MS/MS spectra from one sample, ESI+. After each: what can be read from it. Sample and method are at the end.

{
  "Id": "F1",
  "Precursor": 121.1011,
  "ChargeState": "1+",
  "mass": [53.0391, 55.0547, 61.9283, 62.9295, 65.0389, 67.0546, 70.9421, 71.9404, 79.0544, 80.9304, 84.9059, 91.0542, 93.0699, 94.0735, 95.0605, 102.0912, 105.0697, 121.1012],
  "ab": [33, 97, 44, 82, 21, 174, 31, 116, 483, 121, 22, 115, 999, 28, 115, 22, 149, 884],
  "annotation": ["", "C4H7+ loss of C5H6", "", "", "", "C5H7+ loss of C4H6", "", "", "C6H7+ loss of C3H6", "", "", "C7H7+ loss of C2H6", "C7H9+ loss of C2H4", "", "", "", "C8H9+ loss of CH4", "C9H13+ precursor"]
}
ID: Ion formula C9H13+; adduct and structure open. (p = 1.00). tR 501 s.

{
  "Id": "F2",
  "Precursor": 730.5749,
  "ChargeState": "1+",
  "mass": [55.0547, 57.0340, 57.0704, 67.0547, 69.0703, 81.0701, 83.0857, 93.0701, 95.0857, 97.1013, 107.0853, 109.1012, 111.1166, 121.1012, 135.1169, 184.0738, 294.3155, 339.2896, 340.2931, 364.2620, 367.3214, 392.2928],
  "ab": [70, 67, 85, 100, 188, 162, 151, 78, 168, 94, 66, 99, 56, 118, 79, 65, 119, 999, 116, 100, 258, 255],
  "annotation": ["C4H7+", "C3H5O+", "C4H9+", "C5H7+", "C5H9+", "C6H9+", "C6H11+", "C7H9+", "C7H11+", "C7H13+", "C8H11+", "C8H13+", "C8H15+", "C9H13+", "C10H15+", "C5H15NO4P+", "C20H40N+", "C21H39O3+", "", "", "C23H43O3+", "C20H43NO4P+"]
}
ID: Ion formula C41H81NO7P+; adduct and structure open. Likely class: Glycerophospholipids. (p = 1.00). tR 516 s.

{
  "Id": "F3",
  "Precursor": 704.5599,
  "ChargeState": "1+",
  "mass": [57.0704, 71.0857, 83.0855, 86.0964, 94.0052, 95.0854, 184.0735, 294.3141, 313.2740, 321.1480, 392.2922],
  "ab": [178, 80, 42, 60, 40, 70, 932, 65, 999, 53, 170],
  "annotation": ["C4H9+", "C5H11+", "C6H11+", "C5H12N+", "", "C7H11+", "C5H15NO4P+", "", "C19H37O3+", "", "C20H43NO4P+"]
}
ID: Lipid: PC O-31:1 (C39H78NO7P, [M+H]+). tR 517 s.

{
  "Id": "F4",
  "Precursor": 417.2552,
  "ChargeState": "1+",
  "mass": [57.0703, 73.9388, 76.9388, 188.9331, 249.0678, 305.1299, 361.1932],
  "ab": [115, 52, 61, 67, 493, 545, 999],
  "annotation": ["C4H9+", "", "", "", "C13H14O3P+", "C17H22O3P+", "C21H30O3P+ loss of C4H8"]
}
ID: Ion C25H38O3P+, likely [M+H]+ of C25H37O3P; structure open. (p = 0.90). tR 543 s.
Chance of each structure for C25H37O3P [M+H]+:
  CC(C)(C)c1ccc(OP(C)(=O)Oc2ccc(C(C)(C)C)cc2C(C)(C)C)cc1 (in silico): 0.08
  Cc1ccc(OP(O)Oc2ccc(C(C)(C)C)cc2C(C)(C)C)c(C(C)(C)C)c1: 0.05
  Cc1cc(C(C)(C)C)ccc1OP(O)Oc1ccc(C(C)(C)C)cc1C(C)(C)C: 0.04
  none of these: 0.83

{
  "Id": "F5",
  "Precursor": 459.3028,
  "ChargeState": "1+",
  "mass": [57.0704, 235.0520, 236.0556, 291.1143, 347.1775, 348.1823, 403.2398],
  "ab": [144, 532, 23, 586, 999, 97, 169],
  "annotation": ["C4H9+", "C12H12O3P+", "", "C16H20O3P+", "C20H28O3P+", "", "C24H36O3P+ loss of C4H8"]
}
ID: Ion C28H44O3P+, likely [M+H]+ of C28H43O3P; structure open. Likely class: Benzene and substituted derivatives. (p = 0.91). tR 547 s.
Chance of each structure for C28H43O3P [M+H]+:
  bis(2,4-ditert-butylphenyl) hydrogen phosphite, CC(C)(C)c1ccc(OP(O)Oc2ccc(C(C)(C)C)cc2C(C)(C)C)c(C(C)(C)C)c1: 0.49
  bis(3,5-ditert-butylphenyl) hydrogen phosphite, CC(C)(C)c1cc(OP(O)Oc2cc(C(C)(C)C)cc(C(C)(C)C)c2)cc(C(C)(C)C)c1: 0.03
  bis(3,4-ditert-butylphenyl) hydrogen phosphite, CC(C)(C)c1ccc(OP(O)Oc2ccc(C(C)(C)C)c(C(C)(C)C)c2)cc1C(C)(C)C: 0.03
  none of these: 0.45

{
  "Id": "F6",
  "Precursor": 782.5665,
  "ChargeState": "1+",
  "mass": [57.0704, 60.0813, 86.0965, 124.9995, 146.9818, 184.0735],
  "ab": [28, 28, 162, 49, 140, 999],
  "annotation": ["", "", "C5H12N+", "", "C2H5NaO4P+", ""]
}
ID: Ion formula C42H82NNaO8P+; adduct and structure open. Likely class: Glycerophospholipids. (p = 0.95). tR 551 s.

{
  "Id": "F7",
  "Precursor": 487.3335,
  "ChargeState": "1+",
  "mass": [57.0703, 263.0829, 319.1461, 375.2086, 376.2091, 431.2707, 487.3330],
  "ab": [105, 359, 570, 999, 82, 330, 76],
  "annotation": ["C4H9+", "C14H16O3P+", "C18H24O3P+", "C22H32O3P+", "", "C26H40O3P+ loss of C4H8", "C30H48O3P+ precursor"]
}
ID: Ion C30H48O3P+, likely [M+H]+ of C30H47O3P; structure open. Likely class: Benzene and substituted derivatives. (p = 0.98). tR 554 s.
Chance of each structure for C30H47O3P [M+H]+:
  CCP(=O)(Oc1ccc(C(C)(C)C)cc1C(C)(C)C)Oc1ccc(C(C)(C)C)cc1C(C)(C)C (in silico): 0.08
  bis(2,4-ditert-butyl-6-methylphenyl) hydrogen phosphite, Cc1cc(C(C)(C)C)cc(C(C)(C)C)c1OP(O)Oc1c(C)cc(C(C)(C)C)cc1C(C)(C)C: 0.06
  bis(2,4-ditert-butylphenyl) ethyl phosphite, CCOP(Oc1ccc(C(C)(C)C)cc1C(C)(C)C)Oc1ccc(C(C)(C)C)cc1C(C)(C)C: 0.04
  bis(2,6-ditert-butyl-4-methylphenyl) hydrogen phosphite, Cc1cc(C(C)(C)C)c(OP(O)Oc2c(C(C)(C)C)cc(C)cc2C(C)(C)C)c(C(C)(C)C)c1: 0.04
  none of these: 0.78

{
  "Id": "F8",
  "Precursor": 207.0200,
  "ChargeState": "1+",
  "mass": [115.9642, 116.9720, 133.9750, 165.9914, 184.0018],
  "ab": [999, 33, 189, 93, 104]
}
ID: Unknown. tR 605 s.

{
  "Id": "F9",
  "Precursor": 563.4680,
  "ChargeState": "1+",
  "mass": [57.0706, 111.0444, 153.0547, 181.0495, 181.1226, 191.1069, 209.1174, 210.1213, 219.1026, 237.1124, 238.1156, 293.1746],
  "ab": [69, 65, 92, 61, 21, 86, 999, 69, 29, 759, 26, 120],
  "annotation": ["C4H9+", "C6H7O2+", "C8H9O3+", "C9H9O4+", "", "C12H15O2+", "C12H17O3+", "", "", "C13H17O4+", "", "C17H25O4+"]
}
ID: Ion formula C35H63O5+; adduct and structure open. (p = 0.98). tR 618 s.

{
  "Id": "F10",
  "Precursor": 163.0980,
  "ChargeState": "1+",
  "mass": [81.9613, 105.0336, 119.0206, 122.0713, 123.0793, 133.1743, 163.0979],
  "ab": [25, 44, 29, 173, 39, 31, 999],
  "annotation": ["", "", "", "C6H8N3+ loss of C2H3N", "C6H9N3+•", "", "C8H11N4+ precursor"]
}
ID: Ion formula C8H11N4+; adduct and structure open. (p = 0.93). tR 619 s.

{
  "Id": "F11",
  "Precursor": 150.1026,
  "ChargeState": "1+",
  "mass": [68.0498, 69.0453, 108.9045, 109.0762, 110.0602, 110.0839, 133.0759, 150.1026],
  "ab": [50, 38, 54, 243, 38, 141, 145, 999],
  "annotation": ["C4H6N+ loss of C4H6N2", "C3H5N2+ loss of C5H7N", "", "C6H9N2+ loss of C2H3N", "", "", "C8H9N2+ loss of NH3", "C8H12N3+ precursor"]
}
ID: Ion formula C8H12N3+; adduct and structure open. (p = 1.00). tR 651 s.

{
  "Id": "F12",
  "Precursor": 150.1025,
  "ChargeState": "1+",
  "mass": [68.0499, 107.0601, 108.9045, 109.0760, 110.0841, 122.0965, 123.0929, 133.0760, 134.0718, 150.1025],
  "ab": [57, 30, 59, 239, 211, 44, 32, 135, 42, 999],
  "annotation": ["C4H6N+ loss of C4H6N2", "C6H7N2+ loss of C2H5N", "", "C6H9N2+ loss of C2H3N", "", "", "", "C8H9N2+ loss of NH3", "C7H8N3+ loss of CH4", "C8H12N3+ precursor"]
}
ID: Ion formula C8H12N3+; adduct and structure open. (p = 1.00). tR 681 s.

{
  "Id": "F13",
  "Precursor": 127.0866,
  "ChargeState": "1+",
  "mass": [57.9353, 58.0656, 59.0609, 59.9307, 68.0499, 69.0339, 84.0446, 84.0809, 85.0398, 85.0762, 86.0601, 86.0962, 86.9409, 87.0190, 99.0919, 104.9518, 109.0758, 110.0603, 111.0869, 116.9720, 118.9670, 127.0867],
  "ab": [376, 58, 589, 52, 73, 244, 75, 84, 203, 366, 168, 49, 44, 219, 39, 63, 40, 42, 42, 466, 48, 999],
  "annotation": ["", "C3H8N+ loss of C3H3NO", "C2H7N2+ loss of C4H4O", "", "C4H6N+ loss of C2H5NO", "C4H5O+ loss of C2H6N2", "C4H6NO+ loss of C2H5N", "C5H10N+ loss of HNCO", "C3H5N2O+ loss of C3H6", "C4H9N2+ loss of C2H2O", "C4H8NO+ loss of C2H3N", "", "", "", "C5H11N2+ loss of CO", "", "C6H9N2+ loss of H2O", "C6H8NO+ loss of NH3", "", "", "", "C6H11N2O+ precursor"]
}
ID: Ion C6H11N2O+, likely [M+H]+ of C6H10N2O; structure open. (p = 0.91). tR 703 s.
Chance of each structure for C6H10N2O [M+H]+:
  2,4-dimethyl-4,5-dihydro-1H-pyrimidin-6-one, CC1=NC(C)CC(=O)N1: 0.49
  2-methyl-1,4,5,6-tetrahydro-1,3-diazepin-7-one, CC1=NCCCC(=O)N1: 0.03
  none of these: 0.48

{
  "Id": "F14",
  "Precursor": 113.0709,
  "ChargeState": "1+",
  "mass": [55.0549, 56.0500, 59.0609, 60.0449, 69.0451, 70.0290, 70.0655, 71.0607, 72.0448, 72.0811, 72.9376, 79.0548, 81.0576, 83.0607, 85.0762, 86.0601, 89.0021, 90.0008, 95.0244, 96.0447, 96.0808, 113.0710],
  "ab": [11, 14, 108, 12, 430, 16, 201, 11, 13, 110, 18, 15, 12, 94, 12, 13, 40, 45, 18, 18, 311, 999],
  "annotation": ["", "", "C2H7N2+ loss of C3H2O", "", "C3H5N2+ loss of C2H4O", "", "C4H8N+ loss of HNCO", "", "", "", "", "", "", "C4H7N2+ loss of CH2O", "", "", "", "", "", "C5H6NO+ loss of NH3", "", "C5H9N2O+ precursor"]
}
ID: Ion C5H9N2O+, likely [M+H]+ of C5H8N2O; structure open. (p = 0.93). tR 703 s.
Chance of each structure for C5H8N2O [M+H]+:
  morpholine-4-carbonitrile, N#CN1CCOCC1: 0.46
  OCCn1ccnc1: 0.08
  2,3,7,7a-tetrahydroimidazo[5,1-b][1,3]oxazole, C1=NCC2OCCN12: 0.03
  none of these: 0.43

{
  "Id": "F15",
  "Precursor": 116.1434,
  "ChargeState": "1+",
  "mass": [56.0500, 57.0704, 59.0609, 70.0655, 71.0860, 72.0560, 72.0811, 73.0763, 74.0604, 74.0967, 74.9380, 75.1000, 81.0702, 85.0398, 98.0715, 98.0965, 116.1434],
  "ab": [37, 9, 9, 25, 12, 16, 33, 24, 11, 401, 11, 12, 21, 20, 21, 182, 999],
  "annotation": ["", "", "", "", "", "", "C4H10N+ loss of C3H8", "", "", "C4H12N+ loss of C3H6", "", "", "", "", "", "", "C7H18N+ precursor"]
}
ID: Ion C7H18N+, likely [M+H]+ of C7H17N; structure open. Likely class: Organonitrogen compounds. (p = 0.97). tR 705 s.
Chance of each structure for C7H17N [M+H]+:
  N,N-diethylpropan-2-amine, CCN(CC)C(C)C: 0.10
  CCCN(CC)CC: 0.06
  none of these: 0.84

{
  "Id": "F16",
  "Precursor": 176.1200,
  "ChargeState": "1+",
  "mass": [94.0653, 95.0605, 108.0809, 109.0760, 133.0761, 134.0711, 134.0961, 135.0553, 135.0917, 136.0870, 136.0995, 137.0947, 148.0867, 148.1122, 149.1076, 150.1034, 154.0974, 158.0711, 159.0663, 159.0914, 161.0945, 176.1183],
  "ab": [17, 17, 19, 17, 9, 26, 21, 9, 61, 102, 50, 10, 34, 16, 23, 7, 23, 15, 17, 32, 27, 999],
  "annotation": ["C6H8N+ loss of C4H6N2", "C5H7N2+ loss of C5H7N", "C7H10N+ loss of C3H4N2", "C6H9N2+ loss of C4H5N", "C8H9N2+ loss of C2H5N", "C7H8N3+ loss of C3H6", "C9H12N+ loss of CH2N2", "", "C8H11N2+ loss of C2H3N", "C7H10N3+ loss of C3H4", "C8H12N2+•", "", "C8H10N3+ loss of C2H4", "", "C9H13N2+ loss of HCN", "C8H12N3+ loss of C2H2", "", "", "", "C10H11N2+ loss of NH3", "C9H11N3+•", "C10H14N3+ precursor"]
}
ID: Ion formula C10H14N3+; adduct and structure open. (p = 0.92). tR 706 s.

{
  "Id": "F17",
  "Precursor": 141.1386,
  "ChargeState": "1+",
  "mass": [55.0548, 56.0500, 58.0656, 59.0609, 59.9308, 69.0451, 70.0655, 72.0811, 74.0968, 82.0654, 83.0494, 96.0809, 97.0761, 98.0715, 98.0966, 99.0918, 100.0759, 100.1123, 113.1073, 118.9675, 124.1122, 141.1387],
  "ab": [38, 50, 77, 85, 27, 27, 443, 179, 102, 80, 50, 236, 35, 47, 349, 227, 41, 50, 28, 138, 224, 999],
  "annotation": ["C4H7+ loss of C4H10N2", "C3H6N+ loss of C5H11N", "C3H8N+ loss of C5H9N", "C2H7N2+ loss of C6H10", "", "C3H5N2+ loss of C5H12", "C4H8N+ loss of C4H9N", "C4H10N+ loss of C4H7N", "C4H12N+ loss of C4H5N", "C5H8N+ loss of C3H9N", "", "C6H10N+ loss of C2H7N", "C5H9N2+ loss of C3H8", "", "C6H12N+ loss of C2H5N", "C5H11N2+ loss of C3H6", "", "C6H14N+ loss of C2H3N", "C6H13N2+ loss of C2H4", "", "C8H14N+ loss of NH3", "C8H17N2+ precursor"]
}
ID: Ion C8H17N2+, likely [M+H]+ of C8H16N2; structure open. (p = 0.72). tR 707 s.

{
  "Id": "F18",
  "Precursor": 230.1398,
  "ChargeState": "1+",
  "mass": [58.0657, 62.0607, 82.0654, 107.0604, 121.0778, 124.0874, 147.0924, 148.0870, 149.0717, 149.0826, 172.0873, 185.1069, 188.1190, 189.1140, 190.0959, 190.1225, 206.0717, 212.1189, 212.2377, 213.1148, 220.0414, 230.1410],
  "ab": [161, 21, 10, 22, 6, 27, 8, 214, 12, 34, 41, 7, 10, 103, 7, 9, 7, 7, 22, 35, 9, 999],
  "annotation": ["C3H8N+", "", "C5H8N+", "C6H7N2+", "", "C6H10N3+", "", "C8H10N3+ loss of C4H6N2", "", "C7H9N4+ loss of C5H7N", "C10H10N3+ loss of C2H6N2", "", "C11H14N3+ loss of CH2N2", "C10H13N4+ loss of C2H3N", "", "", "", "", "", "", "", "C12H16N5+ precursor"]
}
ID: Ion formula C12H16N5+; adduct and structure open. (p = 1.00). tR 708 s.

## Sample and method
Species: Mus musculus
Acquired on: Q Exactive
Preparation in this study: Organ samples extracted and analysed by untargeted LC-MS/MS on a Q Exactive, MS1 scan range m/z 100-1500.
Material: spleen
Sex: female
Title: ABX 3D Mouse Plates 22-28
